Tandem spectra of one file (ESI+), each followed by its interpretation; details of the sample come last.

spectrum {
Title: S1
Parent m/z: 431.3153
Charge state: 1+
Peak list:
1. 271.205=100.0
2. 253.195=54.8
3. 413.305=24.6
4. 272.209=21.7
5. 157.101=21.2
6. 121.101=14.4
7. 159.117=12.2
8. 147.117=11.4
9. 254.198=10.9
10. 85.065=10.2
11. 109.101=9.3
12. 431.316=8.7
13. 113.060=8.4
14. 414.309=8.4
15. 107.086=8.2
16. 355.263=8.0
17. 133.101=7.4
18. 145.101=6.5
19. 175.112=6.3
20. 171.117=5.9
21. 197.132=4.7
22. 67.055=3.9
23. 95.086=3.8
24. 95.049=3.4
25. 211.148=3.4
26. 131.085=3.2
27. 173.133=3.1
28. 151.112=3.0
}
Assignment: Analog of diosgenin (CC1CCC2(OC1)OC1CC3C4CC=C5CC(O)CCC5(C)C4CCC3(C)C1C2C); mass difference +15.9949, +O. 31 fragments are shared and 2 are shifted. Formula C27H42O4, [M+H]+. Probably an extra oxygen (hydroxylated or oxidized form); the site is not known. The scaffold is a hypothesis. It comes off at 317 s.
Peaks:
  95.049 C6H7O+
  95.086 C7H11+
  107.086 C8H11+
  109.101 C8H13+
  121.101 C9H13+
  131.085 C10H11+
  133.101 C10H13+
  145.101 C11H13+
  147.117 C11H15+
  151.112 C10H15O+
  157.101 C12H13+
  159.117 C12H15+
  171.117 C13H15+
  173.133 C13H17+
  175.112 C12H15O+
  197.132 C15H17+
  211.148 C16H19+
  253.195 C19H25+
  271.205 C19H27O+
  431.316 precursor

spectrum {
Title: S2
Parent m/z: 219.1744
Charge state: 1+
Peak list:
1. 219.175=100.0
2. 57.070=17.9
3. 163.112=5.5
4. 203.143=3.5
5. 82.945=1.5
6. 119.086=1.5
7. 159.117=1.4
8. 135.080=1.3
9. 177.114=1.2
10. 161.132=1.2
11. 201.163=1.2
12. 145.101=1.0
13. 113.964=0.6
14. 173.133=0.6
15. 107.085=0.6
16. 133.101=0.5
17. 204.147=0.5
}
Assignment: Composition C15H23O+; not identified further. It comes off at 319 s.
Peaks:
  57.070 C4H9+
  119.086 C9H11+
  135.080 C9H11O+
  145.101 C11H13+
  159.117 C12H15+
  161.132 C12H17+
  163.112 C11H15O+
  201.163 C15H21+
  203.143 C14H19O+
  219.175 precursor

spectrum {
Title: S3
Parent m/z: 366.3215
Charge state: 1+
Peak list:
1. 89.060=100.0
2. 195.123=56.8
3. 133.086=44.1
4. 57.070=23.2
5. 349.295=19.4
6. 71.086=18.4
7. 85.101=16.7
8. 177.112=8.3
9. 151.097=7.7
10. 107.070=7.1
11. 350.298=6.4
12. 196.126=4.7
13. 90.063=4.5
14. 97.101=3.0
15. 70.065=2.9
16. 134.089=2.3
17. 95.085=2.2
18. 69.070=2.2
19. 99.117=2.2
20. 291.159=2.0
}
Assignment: Likely formula C19H40O5 ([M+NH4]+, ion C19H44NO5+). It comes off at 322 s.
Ranked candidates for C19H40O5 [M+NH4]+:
  2-[2-[2-(2-undecoxyethoxy)ethoxy]ethoxy]ethanol, CCCCCCCCCCCOCCOCCOCCOCCO: 50%
  2-[2-[2-[2-(9-methyldecoxy)ethoxy]ethoxy]ethoxy]ethanol, CC(C)CCCCCCCCOCCOCCOCCOCCO: 4%
  something else: 46%
Peaks:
  57.070 C4H9+
  71.086 C5H11+
  85.101 C6H13+
  107.070 C4H11O3+
  151.097 C6H15O4+
  195.123 C8H19O5+
  349.295 C19H41O5+

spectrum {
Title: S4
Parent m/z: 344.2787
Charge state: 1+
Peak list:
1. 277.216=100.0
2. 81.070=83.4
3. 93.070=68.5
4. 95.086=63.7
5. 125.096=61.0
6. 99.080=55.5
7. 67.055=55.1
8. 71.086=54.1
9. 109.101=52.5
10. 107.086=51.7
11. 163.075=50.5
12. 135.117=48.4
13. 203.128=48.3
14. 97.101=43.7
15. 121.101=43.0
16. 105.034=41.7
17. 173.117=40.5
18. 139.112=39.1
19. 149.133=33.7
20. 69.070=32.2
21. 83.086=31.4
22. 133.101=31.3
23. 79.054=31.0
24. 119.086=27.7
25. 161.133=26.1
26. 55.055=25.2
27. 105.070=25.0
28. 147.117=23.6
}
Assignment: Likely formula C19H34O4 ([M+NH4]+, ion C19H38NO4+). It comes off at 316 s.
Peaks:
  55.055 C4H7+
  67.055 C5H7+
  69.070 C5H9+
  71.086 C5H11+
  79.054 C6H7+
  81.070 C6H9+
  83.086 C6H11+
  93.070 C7H9+
  95.086 C7H11+
  97.101 C7H13+
  99.080 C6H11O+
  105.034 C7H5O+
  105.070 C8H9+
  107.086 C8H11+
  109.101 C8H13+
  119.086 C9H11+
  121.101 C9H13+
  125.096 C8H13O+
  133.101 C10H13+
  135.117 C10H15+
  139.112 C9H15O+
  147.117 C11H15+
  149.133 C11H17+
  161.133 C12H17+
  163.075 C10H11O2+
  173.117 C9H17O3+
  203.128 C10H19O4+
  277.216 C18H29O2+

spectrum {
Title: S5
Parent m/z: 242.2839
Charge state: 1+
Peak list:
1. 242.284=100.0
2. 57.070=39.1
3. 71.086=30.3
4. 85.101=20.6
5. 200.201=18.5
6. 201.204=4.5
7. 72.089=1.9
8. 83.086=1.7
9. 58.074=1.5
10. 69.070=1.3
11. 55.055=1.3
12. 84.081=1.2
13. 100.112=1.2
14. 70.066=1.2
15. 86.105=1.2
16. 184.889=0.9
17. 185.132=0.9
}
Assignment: Composition C16H36N+; not identified further. Likely class: Organonitrogen compounds. It comes off at 328 s.
Peaks:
  57.070 C4H9+
  71.086 C5H11+
  83.086 C6H11+
  85.101 C6H13+
  242.284 precursor

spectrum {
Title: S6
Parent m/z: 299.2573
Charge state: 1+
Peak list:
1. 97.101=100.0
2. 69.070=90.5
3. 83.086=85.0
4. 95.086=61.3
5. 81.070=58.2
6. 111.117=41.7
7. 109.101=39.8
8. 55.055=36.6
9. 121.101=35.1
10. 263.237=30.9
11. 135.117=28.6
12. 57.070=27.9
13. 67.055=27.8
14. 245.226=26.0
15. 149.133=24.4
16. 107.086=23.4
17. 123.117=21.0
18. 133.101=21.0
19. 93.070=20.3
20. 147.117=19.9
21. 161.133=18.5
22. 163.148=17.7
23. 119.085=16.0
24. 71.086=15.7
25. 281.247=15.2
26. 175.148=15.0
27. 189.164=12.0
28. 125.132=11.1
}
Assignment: Composition C18H35O3+; not identified further. It comes off at 315 s.
Peaks:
  55.055 C4H7+
  57.070 C4H9+
  67.055 C5H7+
  69.070 C5H9+
  71.086 C5H11+
  81.070 C6H9+
  83.086 C6H11+
  93.070 C7H9+
  95.086 C7H11+
  97.101 C7H13+
  107.086 C8H11+
  109.101 C8H13+
  111.117 C8H15+
  119.085 C9H11+
  121.101 C9H13+
  123.117 C9H15+
  125.132 C9H17+
  133.101 C10H13+
  135.117 C10H15+
  147.117 C11H15+
  149.133 C11H17+
  161.133 C12H17+
  163.148 C12H19+
  245.226 C18H29+
  263.237 C18H31O+
  281.247 C18H33O2+

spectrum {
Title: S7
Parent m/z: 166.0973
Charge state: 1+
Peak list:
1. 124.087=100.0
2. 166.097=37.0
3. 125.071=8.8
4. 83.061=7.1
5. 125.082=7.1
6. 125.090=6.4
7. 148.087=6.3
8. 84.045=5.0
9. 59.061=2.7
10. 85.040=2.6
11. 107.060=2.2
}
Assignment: Likely formula C8H11N3O ([M+H]+, ion C8H12N3O+). It comes off at 326 s.
Ranked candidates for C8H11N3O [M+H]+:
  N-(2,5-dimethylpyrimidin-4-yl)acetamide, CC(=O)Nc1nc(C)ncc1C (in silico): 9%
  CC(=O)Nc1cnc(C)nc1C (in silico): 4%
  CC(=O)Nc1nc(C)cnc1C (in silico): 4%
  something else: 83%
Peaks:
  83.061 C4H7N2+
  84.045 C4H6NO+
  124.087 C6H10N3+
  125.071 C6H9N2O+
  148.087 C8H10N3+
  166.097 precursor

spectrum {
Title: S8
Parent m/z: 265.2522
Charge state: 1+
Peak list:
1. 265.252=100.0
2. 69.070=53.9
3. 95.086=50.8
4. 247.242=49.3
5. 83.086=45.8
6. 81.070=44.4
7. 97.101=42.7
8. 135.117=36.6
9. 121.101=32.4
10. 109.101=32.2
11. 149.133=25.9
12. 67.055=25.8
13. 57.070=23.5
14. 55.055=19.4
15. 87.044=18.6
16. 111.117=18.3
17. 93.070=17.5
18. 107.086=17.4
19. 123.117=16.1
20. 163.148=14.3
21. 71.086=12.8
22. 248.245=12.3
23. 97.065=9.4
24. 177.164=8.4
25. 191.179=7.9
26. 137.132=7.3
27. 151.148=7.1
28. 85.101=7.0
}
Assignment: Composition C18H33O+; not identified further. Likely class: Fatty Acyls. It comes off at 326 s.
Peaks:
  55.055 C4H7+
  57.070 C4H9+
  67.055 C5H7+
  69.070 C5H9+
  71.086 C5H11+
  81.070 C6H9+
  83.086 C6H11+
  85.101 C6H13+
  93.070 C7H9+
  95.086 C7H11+
  97.065 C6H9O+
  97.101 C7H13+
  107.086 C8H11+
  109.101 C8H13+
  111.117 C8H15+
  121.101 C9H13+
  123.117 C9H15+
  135.117 C10H15+
  137.132 C10H17+
  149.133 C11H17+
  151.148 C11H19+
  163.148 C12H19+
  177.164 C13H21+
  191.179 C14H23+
  247.242 C18H31+
  265.252 precursor

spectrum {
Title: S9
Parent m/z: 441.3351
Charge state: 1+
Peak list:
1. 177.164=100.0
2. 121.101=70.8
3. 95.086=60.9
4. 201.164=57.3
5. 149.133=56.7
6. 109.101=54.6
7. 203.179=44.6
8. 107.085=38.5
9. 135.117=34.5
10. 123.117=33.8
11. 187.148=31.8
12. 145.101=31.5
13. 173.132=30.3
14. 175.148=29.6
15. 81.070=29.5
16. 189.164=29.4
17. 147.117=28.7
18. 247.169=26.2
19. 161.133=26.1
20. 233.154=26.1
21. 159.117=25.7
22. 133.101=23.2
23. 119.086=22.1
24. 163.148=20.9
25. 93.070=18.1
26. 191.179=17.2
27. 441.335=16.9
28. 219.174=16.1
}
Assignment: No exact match. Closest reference: Obeticholic acid, CCC1C(O)C2C3CCC(C(C)CCC(=O)O)C3(C)CCC2C2(C)CCC(O)CC12 ([M+H-2H2O]+ 385.3101), shifted by +56.0262 (+C3H4O). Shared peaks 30, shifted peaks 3. That gives C29H45O3+. The formula is firmer than the structure. It comes off at 318 s.
Peaks:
  81.070 C6H9+
  93.070 C7H9+
  95.086 C7H11+
  107.085 C8H11+
  109.101 C8H13+
  119.086 C9H11+
  121.101 C9H13+
  123.117 C9H15+
  133.101 C10H13+
  135.117 C10H15+
  145.101 C11H13+
  147.117 C11H15+
  149.133 C11H17+
  159.117 C12H15+
  161.133 C12H17+
  163.148 C12H19+
  173.132 C13H17+
  175.148 C13H19+
  177.164 C13H21+
  187.148 C14H19+
  189.164 C14H21+
  191.179 C14H23+
  201.164 C15H21+
  203.179 C15H23+
  219.174 C15H23O+
  233.154 C15H21O2+
  247.169 C16H23O2+
  441.335 precursor

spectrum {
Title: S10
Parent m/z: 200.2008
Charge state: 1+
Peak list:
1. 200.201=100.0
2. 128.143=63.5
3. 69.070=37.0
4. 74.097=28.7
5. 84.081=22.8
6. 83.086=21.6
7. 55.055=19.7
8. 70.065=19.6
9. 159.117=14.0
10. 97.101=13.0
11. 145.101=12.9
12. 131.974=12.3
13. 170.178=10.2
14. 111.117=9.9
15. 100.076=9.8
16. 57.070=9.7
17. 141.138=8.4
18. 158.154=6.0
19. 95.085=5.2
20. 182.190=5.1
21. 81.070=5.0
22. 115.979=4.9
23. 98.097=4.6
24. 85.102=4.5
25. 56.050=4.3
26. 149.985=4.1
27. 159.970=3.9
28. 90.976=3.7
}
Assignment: Composition C12H26NO+; not identified further. It comes off at 329 s.
Peaks:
  55.055 C4H7+
  56.050 C3H6N+
  57.070 C4H9+
  69.070 C5H9+
  70.065 C4H8N+
  74.097 C4H12N+
  81.070 C6H9+
  83.086 C6H11+
  84.081 C5H10N+
  85.102 C6H13+
  95.085 C7H11+
  97.101 C7H13+
  98.097 C6H12N+
  100.076 C5H10NO+
  111.117 C8H15+
  128.143 C8H18N+
  158.154 C9H20NO+
  182.190 C12H24N+
  200.201 precursor

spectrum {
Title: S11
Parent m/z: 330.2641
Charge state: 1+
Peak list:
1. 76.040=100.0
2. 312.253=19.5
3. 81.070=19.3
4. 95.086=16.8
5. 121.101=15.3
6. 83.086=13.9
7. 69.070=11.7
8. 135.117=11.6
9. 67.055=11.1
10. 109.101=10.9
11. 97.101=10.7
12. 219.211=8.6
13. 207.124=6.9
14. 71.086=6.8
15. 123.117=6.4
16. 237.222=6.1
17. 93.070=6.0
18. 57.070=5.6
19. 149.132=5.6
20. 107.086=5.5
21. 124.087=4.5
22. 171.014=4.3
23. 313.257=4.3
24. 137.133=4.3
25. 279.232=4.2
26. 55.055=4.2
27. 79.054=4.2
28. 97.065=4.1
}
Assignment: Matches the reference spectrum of 3-hydroxyhexadecanoyl glycine. Formula C18H35NO4, ion [M+H]+, structure CCCCCCCCCCCCCC(O)CC(=O)NCC(=O)O. Chain, branch and double-bond positions are not determined. It comes off at 316 s.
Peaks:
  55.055 C4H7+
  57.070 C4H9+
  67.055 C5H7+
  69.070 C5H9+
  71.086 C5H11+
  76.040 C2H6NO2+
  79.054 C6H7+
  81.070 C6H9+
  83.086 C6H11+
  93.070 C7H9+
  95.086 C7H11+
  97.065 C6H9O+
  97.101 C7H13+
  107.086 C8H11+
  109.101 C8H13+
  121.101 C9H13+
  123.117 C9H15+
  135.117 C10H15+
  137.133 C10H17+
  149.132 C11H17+
  219.211 C16H27+
  237.222 C16H29O+
  312.253 C18H34NO3+

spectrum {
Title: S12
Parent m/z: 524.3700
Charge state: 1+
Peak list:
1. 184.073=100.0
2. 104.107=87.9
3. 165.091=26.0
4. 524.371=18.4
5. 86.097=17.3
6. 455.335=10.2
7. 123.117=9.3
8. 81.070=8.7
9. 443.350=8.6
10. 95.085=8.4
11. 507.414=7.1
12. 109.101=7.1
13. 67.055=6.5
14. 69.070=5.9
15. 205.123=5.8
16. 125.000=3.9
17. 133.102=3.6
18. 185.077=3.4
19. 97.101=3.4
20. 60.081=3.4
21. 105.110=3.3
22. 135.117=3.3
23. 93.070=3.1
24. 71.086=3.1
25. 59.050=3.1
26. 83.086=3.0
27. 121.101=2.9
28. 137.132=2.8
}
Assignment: Lipid: LPC 18:0 (C26H54NO7P, [M+H]+). It comes off at 327 s.
Peaks:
  67.055 C5H7+
  69.070 C5H9+
  81.070 C6H9+
  86.097 C5H12N+
  95.085 C7H11+
  104.107 C5H14NO+
  109.101 C8H13+
  123.117 C9H15+
  165.091 C10H13O2+
  184.073 C5H15NO4P+
  205.123 C13H17O2+
  524.371 precursor

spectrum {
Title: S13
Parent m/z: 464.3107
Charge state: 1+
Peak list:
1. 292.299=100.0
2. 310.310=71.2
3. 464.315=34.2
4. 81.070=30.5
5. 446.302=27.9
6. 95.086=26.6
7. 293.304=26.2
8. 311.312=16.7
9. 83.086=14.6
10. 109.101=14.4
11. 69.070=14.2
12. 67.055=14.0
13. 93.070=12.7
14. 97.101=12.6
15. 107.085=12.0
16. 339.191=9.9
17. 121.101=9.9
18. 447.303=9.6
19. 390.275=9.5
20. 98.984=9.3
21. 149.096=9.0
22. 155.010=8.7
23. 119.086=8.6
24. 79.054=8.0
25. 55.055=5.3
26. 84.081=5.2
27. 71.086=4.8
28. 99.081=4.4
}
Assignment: Level 3: C23H46NO6P | [M+H]+ | LPE O-18:2 or isomer. It comes off at 316 s.
Peaks:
  71.086 C5H11+
  79.054 C6H7+
  81.070 C6H9+
  83.086 C6H11+
  84.081 C5H10N+
  93.070 C7H9+
  95.086 C7H11+
  97.101 C7H13+
  98.984 H4O4P+
  107.085 C8H11+
  109.101 C8H13+
  121.101 C9H13+
  155.010 C3H8O5P+
  292.299 C20H38N+
  310.310 C20H40NO+
  390.275 C20H41NO4P+
  446.302 C23H45NO5P+
  464.315 precursor

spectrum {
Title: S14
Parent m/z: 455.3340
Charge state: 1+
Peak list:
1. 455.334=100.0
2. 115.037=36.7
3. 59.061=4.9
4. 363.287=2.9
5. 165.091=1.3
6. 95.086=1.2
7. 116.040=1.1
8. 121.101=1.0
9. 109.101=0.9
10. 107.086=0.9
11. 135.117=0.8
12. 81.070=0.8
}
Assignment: Likely formula C24H48O6 ([M+Na]+, ion C24H48NaO6+). It comes off at 328 s.
Peaks:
  115.037 C3H8NaO3+
  455.334 precursor

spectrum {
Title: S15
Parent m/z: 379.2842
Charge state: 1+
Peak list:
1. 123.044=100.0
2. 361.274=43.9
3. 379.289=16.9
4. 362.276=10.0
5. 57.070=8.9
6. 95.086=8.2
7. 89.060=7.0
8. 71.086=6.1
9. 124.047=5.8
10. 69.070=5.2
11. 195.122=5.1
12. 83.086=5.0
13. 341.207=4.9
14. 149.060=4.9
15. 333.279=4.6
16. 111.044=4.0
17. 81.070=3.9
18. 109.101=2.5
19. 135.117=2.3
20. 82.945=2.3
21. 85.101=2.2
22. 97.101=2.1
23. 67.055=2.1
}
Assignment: Composition C23H39O4+; not identified further. It comes off at 322 s.
Peaks:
  57.070 C4H9+
  69.070 C5H9+
  71.086 C5H11+
  83.086 C6H11+
  95.086 C7H11+
  111.044 C6H7O2+
  123.044 C7H7O2+
  149.060 C9H9O2+
  333.279 C22H37O2+
  361.274 C23H37O3+

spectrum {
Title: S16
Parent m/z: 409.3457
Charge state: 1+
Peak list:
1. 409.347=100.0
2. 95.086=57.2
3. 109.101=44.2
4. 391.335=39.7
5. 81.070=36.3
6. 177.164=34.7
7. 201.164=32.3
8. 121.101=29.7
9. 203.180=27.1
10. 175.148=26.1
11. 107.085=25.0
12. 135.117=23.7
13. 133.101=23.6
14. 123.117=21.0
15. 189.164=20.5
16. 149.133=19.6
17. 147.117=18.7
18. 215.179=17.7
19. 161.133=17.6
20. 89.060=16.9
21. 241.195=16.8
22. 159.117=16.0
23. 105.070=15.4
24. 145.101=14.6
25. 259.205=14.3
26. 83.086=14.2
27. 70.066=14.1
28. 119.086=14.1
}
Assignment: The ion is best explained as C29H45O+. It comes off at 327 s.
Peaks:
  81.070 C6H9+
  83.086 C6H11+
  95.086 C7H11+
  105.070 C8H9+
  107.085 C8H11+
  109.101 C8H13+
  119.086 C9H11+
  121.101 C9H13+
  123.117 C9H15+
  133.101 C10H13+
  135.117 C10H15+
  145.101 C11H13+
  147.117 C11H15+
  149.133 C11H17+
  159.117 C12H15+
  161.133 C12H17+
  175.148 C13H19+
  177.164 C13H21+
  189.164 C14H21+
  201.164 C15H21+
  203.180 C15H23+
  215.179 C16H23+
  241.195 C18H25+
  259.205 C18H27O+
  391.335 C29H43+
  409.347 precursor

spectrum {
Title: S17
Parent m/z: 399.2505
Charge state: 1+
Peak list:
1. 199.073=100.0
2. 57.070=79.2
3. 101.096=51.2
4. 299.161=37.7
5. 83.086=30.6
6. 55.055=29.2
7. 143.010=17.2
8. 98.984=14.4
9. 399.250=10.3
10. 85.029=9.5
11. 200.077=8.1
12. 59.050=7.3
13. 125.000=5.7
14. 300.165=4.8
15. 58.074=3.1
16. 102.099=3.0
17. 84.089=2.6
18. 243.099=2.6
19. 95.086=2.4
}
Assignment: Best structure, with high confidence: Tri(butoxyethyl)phosphate, CCCCOCCOP(=O)(OCCOCCCC)OCCOCCCC (C18H39O7P, [M+H]+). It comes off at 318 s.
Ranked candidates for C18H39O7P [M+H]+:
  Tri(butoxyethyl)phosphate, CCCCOCCOP(=O)(OCCOCCCC)OCCOCCCC: 97%
  something else: 3%
Peaks:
  55.055 C4H7+
  57.070 C4H9+ (piece *CCCC)
  59.050 C3H7O+
  83.086 C6H11+
  85.029 C4H5O2+
  98.984 H4O4P+
  101.096 C6H13O+ (piece *CCOCCCC)
  125.000 C2H6O4P+
  143.010 C2H8O5P+
  199.073 C6H16O5P+
  299.161 C12H28O6P+ (piece *OP(=O)(OCCOCCCC)OCCOCCCC)
  399.250 precursor

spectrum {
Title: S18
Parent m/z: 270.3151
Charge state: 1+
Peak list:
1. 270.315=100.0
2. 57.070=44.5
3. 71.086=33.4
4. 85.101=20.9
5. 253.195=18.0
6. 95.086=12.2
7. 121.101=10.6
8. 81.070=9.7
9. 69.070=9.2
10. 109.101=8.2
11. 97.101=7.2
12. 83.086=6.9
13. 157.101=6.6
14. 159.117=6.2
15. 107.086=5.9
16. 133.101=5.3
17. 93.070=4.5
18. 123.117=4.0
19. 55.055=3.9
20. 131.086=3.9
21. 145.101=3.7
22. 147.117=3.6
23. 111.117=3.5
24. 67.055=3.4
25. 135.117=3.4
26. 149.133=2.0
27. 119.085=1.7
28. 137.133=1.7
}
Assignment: Composition C18H40N+; not identified further. It comes off at 317 s.
Peaks:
  55.055 C4H7+
  57.070 C4H9+
  69.070 C5H9+
  71.086 C5H11+
  83.086 C6H11+
  85.101 C6H13+
  97.101 C7H13+
  111.117 C8H15+
  270.315 precursor

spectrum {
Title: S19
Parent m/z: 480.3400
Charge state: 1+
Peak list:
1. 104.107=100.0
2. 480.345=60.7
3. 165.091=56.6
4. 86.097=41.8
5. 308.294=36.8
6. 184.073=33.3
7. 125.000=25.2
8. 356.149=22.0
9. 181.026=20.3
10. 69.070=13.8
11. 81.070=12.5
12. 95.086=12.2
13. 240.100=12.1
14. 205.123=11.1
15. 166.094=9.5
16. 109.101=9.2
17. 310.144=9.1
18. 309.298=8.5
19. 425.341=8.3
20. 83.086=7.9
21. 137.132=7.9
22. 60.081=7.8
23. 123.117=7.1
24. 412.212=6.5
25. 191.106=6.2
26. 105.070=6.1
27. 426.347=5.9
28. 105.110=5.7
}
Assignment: Likely formula C24H50NO6P ([M+H]+, ion C24H51NO6P+). It comes off at 315 s.
Peaks:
  60.081 C3H10N+
  69.070 C5H9+
  81.070 C6H9+
  83.086 C6H11+
  86.097 C5H12N+
  95.086 C7H11+
  104.107 C5H14NO+
  105.070 C8H9+
  109.101 C8H13+
  123.117 C9H15+
  125.000 C2H6O4P+
  137.132 C10H17+
  165.091 C10H13O2+
  181.026 C5H10O5P+
  184.073 C5H15NO4P+
  191.106 C12H15O2+
  205.123 C13H17O2+
  240.100 C8H19NO5P+
  308.294 C20H38NO+
  310.144 C12H25NO6P+
  425.341 C22H50O5P+
  480.345 precursor

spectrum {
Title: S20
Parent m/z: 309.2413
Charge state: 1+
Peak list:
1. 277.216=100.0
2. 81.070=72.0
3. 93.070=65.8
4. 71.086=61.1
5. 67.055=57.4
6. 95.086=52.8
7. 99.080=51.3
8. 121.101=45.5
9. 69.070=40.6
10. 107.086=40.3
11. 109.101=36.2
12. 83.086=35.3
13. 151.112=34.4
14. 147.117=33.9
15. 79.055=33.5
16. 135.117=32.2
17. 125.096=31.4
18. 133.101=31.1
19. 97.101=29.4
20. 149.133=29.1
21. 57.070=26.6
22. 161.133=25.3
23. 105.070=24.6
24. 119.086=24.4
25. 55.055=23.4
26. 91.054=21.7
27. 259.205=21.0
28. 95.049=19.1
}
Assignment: Composition C19H33O3+; not identified further. It comes off at 318 s.
Peaks:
  55.055 C4H7+
  57.070 C4H9+
  67.055 C5H7+
  69.070 C5H9+
  71.086 C5H11+
  79.055 C6H7+
  81.070 C6H9+
  83.086 C6H11+
  91.054 C7H7+
  93.070 C7H9+
  95.049 C6H7O+
  95.086 C7H11+
  97.101 C7H13+
  99.080 C6H11O+
  105.070 C8H9+
  107.086 C8H11+
  109.101 C8H13+
  119.086 C9H11+
  121.101 C9H13+
  125.096 C8H13O+
  133.101 C10H13+
  135.117 C10H15+
  147.117 C11H15+
  149.133 C11H17+
  151.112 C10H15O+
  161.133 C12H17+
  259.205 C18H27O+
  277.216 C18H29O2+

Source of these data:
Species: Mus musculus
Acquired on: Q Exactive
Preparation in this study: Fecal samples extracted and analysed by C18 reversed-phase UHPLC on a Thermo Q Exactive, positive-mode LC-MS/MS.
Run details: material: feces; time: day 2 of sleep disruption; medium: regular chow diet; method: C18 RP UHPLC, Q Exactive, positive mode; latitude and longitude as deposited: 42.06 N, 87.67 W; treatment: sleep disruption; strain: C57BL/6N
Title: ONR MouseStudy
Tags: Sleep Disruption
